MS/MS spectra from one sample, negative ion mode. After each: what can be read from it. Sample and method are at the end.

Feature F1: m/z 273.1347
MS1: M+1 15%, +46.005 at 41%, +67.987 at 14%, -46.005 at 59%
57.0347 / 23 C3H5O-; 59.0140 / 68 C2H3O2-; 73.0288 / 14 C3H5O2-; 87.0088 / 70 C3H3O3-; 97.0656 / 16 C6H9O-; 102.1080 / 9; 135.1123 / 9; 141.0936 / 9; 143.0718 / 11 C7H11O3-; 185.0821 / 11 C9H13O4- (C4H8O2 lost); 190.1960 / 9; 213.0768 / 30 C10H13O5- (C3H8O lost); 269.7981 / 11; 273.1343 / 100 C13H21O6- (precursor)
Annotation: Ion formula C13H21O6-; adduct and structure open. It comes off at 10.3 min. Energy setting: 28.

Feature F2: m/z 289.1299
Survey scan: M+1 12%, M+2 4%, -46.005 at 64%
57.0348 / 51 C3H5O-; 59.0141 / 52 C2H3O2-; 87.0087 / 100 C3H3O3-; 88.8926 / 30; 97.0659 / 69 C6H9O-; 99.0454 / 45 C5H7O2-; 114.0132 / 30; 171.9967 / 30; 185.0816 / 56 C9H13O4-; 289.1295 / 98 C13H21O7- (precursor)
Annotation: Best ion formula, uncertain: C13H21O7-. It comes off at 10.3 min. Energy setting: 28.

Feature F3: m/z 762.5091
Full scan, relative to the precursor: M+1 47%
59.0143 / 5 C2H3O2-; 65.0648 / 3; 78.9587 / 7 O3P-; 85.0382 / 3; 140.0120 / 14 C2H7NO4P-; 196.0381 / 11 C5H11NO5P-; 214.9628 / 5; 214.9833 / 3; 229.1968 / 4 C17H25-; 255.2333 / 100 C16H31O2-; 256.2361 / 7; 283.2437 / 24 C21H31-; 300.9780 / 3; 327.2338 / 58 C22H31O2-; 328.2379 / 7; 452.2776 / 7 C21H43NO7P-; 526.2777 / 3; 762.5096 / 79 C43H73NO8P- (precursor)
Annotation: Fragments are those of a phosphatidylethanolamine. Mass fits PE 16:0_22:6, C43H74NO8P, as [M-H]-. Chain lengths come from the fragments; sn-positions and double-bond positions are open. It comes off at 10.3 min. Energy setting: 28.

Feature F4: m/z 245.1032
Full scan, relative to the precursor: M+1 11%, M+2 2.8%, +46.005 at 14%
59.0140 / 31 C2H3O2-; 87.0087 / 100 C3H3O3-; 180.9894 / 24; 183.1033 / 34 C10H15O3- (CH2O3 lost); 185.0818 / 43 C9H13O4- (C2H4O2 lost); 196.9093 / 15; 201.9945 / 18; 216.9603 / 29; 239.2069 / 15; 245.1030 / 93 C11H17O6- (precursor)
Annotation: Ion formula C11H17O6-; adduct and structure open. It comes off at 10.3 min. Energy setting: 28.

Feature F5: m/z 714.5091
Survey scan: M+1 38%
86.9984 / 5; 106.9514 / 4; 111.0329 / 5; 217.0200 / 6; 255.2325 / 40 C16H31O2-; 279.2008 / 6; 279.2336 / 100 C18H31O2-; 714.5102 / 27 C39H73NO8P- (precursor)
Annotation: Likely formula C39H74NO8P ([M-H]-, ion C39H73NO8P-). Class: Glycerophospholipids. It comes off at 10.4 min. Energy setting: 28.

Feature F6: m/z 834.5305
78.9540 / 6; 78.9586 / 33 O3P-; 86.8906 / 6; 152.9963 / 43 C3H6O5P-; 227.8290 / 7; 283.2650 / 100 C18H35O2-; 284.2696 / 8; 300.9812 / 22; 327.2330 / 8 C22H31O2-; 405.9501 / 6; 419.2585 / 13; 747.4980 / 18 C43H72O8P- (C3H5NO2 lost); 787.8190 / 12; 788.8325 / 15; 834.5300 / 38 C46H77NO10P- (precursor)
Annotation: Ion formula C46H77NO10P-; adduct and structure open. Class: Glycerophospholipids. It comes off at 10.4 min. Energy setting: 28.

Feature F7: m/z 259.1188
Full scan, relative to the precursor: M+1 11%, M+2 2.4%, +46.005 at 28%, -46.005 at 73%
57.0346 / 17 C3H5O-; 59.0141 / 51 C2H3O2-; 62.0209 / 9; 65.9403 / 9; 87.0090 / 80 C3H3O3-; 99.0452 / 16 C5H7O2-; 101.0221 / 8; 115.0679 / 10; 143.0715 / 16 C7H11O3-; 259.1180 / 100 C12H19O6- (precursor)
Annotation: Ion formula C12H19O6-; adduct and structure open. It comes off at 10.3 min. Energy setting: 28.

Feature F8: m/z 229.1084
57.0348 / 35 C3H5O-; 59.0141 / 99 C2H3O2-; 85.0295 / 16 C4H5O2-; 87.0087 / 18 C3H3O3-; 111.0814 / 19 C7H11O-; 125.0607 / 19 C7H9O2-; 125.0976 / 31 C8H13O-; 127.0399 / 22 C6H7O3-; 167.1435 / 38; 169.0865 / 38 C9H13O3- (C2H4O2 lost); 171.1030 / 44 C9H15O3- (C2H2O2 lost); 183.1390 / 28; 185.0819 / 19 C9H13O4- (C2H4O lost); 211.1338 / 41; 224.2497 / 19; 229.1077 / 100 C11H17O5- (precursor)
Annotation: Ion formula C11H17O5-; adduct and structure open. It comes off at 10.3 min. Energy setting: 28.

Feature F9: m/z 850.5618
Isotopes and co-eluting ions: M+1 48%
78.9584 / 4; 114.0249 / 4; 129.0466 / 3; 160.9811 / 4; 168.0425 / 8 C4H11NO4P-; 224.0697 / 6 C7H15NO5P-; 229.1959 / 4 C17H25-; 254.1757 / 4 C14H24NO3-; 255.2336 / 68 C16H31O2-; 283.2435 / 22 C21H31-; 327.2341 / 34 C22H31O2-; 480.3053 / 7; 790.3771 / 6; 790.5411 / 100 C45H77NO8P- (C2H4O2 lost); 791.5396 / 16; 850.5587 / 13 C47H81NO10P- (precursor)
Annotation: PC 16:0_22:6, C46H80NO8P, [M+HCOO]-; phosphatidylcholine by its class-specific fragments. It comes off at 10.3 min. Energy setting: 28.

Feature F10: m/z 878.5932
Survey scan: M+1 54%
83.9635 / 8; 168.0457 / 7 C11H6NO-; 283.2684 / 53; 300.9549 / 24; 300.9897 / 8; 327.2344 / 30 C22H31O2-; 818.5713 / 100 C47H81NO8P- (C2H4O2 lost); 819.5777 / 19 C47H82NO8P-•; 878.5860 / 8 C49H85NO10P- (precursor)
Annotation: Likely formula C48H84NO8P ([M+HCOO]-, ion C49H85NO10P-). Class: Glycerophospholipids. It comes off at 10.3 min. Energy setting: 28.

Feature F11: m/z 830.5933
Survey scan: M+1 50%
78.9586 / 12 O3P-; 88.8900 / 4; 104.0601 / 4; 168.0430 / 16 C4H11NO4P-; 224.0696 / 6 C7H15NO5P-; 279.2333 / 100 C18H31O2-; 280.2359 / 5; 281.2483 / 8 C18H33O2-; 283.2652 / 38 C18H35O2-; 300.9454 / 9; 300.9859 / 8; 360.9875 / 4; 580.3934 / 4; 612.4906 / 4; 770.5709 / 44 C43H81NO8P- (C2H4O2 lost); 771.6277 / 14; 830.6057 / 6
Annotation: Fragments are those of a phosphatidylcholine. Mass fits PC 18:0_18:2, C44H84NO8P, as [M+HCOO]-. Chain lengths come from the fragments; sn-positions and double-bond positions are open. It comes off at 10.4 min. Energy setting: 28.

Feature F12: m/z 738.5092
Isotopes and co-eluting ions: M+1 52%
55.9419 / 10; 89.0999 / 10; 129.8333 / 11; 140.0123 / 13 C2H7NO4P-; 175.8688 / 11; 215.0340 / 31; 255.2327 / 88 C16H31O2-; 279.2345 / 18 C18H31O2-; 300.9707 / 15; 303.2337 / 100 C20H31O2-; 347.2709 / 11; 470.7158 / 12; 738.5089 / 71 C41H73NO8P- (precursor)
Annotation: Fragments are those of a phosphatidylethanolamine. Mass fits PE 16:0_20:4, C41H74NO8P, as [M-H]-. It comes off at 10.3 min. Energy setting: 28.

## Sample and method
Source: Mus musculus
Acquired on: Thermo Q Exactive HF hybrid Orbitrap
Study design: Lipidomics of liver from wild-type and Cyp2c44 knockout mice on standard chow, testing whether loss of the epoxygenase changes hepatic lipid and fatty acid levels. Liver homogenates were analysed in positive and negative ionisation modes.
Medium: standard chow diet
Material: liver
Study: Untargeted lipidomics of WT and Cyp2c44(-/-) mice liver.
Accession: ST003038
